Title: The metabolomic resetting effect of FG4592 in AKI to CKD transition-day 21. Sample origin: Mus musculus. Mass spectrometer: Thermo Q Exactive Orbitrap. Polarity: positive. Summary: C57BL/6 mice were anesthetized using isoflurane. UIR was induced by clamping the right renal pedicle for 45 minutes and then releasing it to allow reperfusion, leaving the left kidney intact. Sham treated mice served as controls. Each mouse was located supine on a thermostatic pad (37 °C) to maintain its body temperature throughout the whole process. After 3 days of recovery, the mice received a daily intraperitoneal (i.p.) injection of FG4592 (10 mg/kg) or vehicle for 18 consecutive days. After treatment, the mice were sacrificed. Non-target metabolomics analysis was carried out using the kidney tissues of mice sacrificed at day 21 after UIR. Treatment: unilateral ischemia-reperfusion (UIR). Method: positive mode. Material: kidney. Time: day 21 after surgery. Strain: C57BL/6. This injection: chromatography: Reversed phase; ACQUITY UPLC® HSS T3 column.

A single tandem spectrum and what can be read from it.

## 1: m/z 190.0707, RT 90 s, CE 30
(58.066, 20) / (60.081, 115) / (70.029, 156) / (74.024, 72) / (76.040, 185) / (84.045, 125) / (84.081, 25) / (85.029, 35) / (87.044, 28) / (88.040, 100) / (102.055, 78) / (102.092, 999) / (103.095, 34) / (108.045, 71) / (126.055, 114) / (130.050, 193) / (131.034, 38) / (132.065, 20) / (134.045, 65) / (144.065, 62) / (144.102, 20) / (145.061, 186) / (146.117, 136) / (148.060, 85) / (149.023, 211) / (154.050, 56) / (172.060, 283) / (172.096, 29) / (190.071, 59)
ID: Ion C7H12NO5+, likely [M+H]+ of C7H11NO5; structure open. Estimated probability 1.00.
Candidates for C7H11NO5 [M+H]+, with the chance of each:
N-acetyl-dl-glutamic acid, CC(=O)NC(CCC(=O)O)C(=O)O: 14%
none of these: 86%
Peaks:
60.081 = C3H10N+
70.029 = C3H4NO+
74.024 = C2H4NO2+
76.040 = C2H6NO2+
84.045 = C4H6NO+
88.040 = C3H6NO2+
102.055 = C4H8NO2+ (loss of C3H4O3)
102.092 = C5H12NO+ (loss of C2O4)
108.045 = C6H6NO+ (loss of CH6O4)
126.055 = C6H8NO2+ (loss of CH2O2 + H2O)
130.050 = C5H8NO3+ (loss of C2H4O2)
134.045 = C4H8NO4+ (loss of C3H4O)
144.065 = C6H10NO3+ (loss of CH2O2)
148.060 = C5H10NO4+ (loss of C2H2O)
154.050 = C7H8NO3+ (loss of 2 H2O)
172.060 = C7H10NO4+ (loss of H2O)
190.071 = precursor
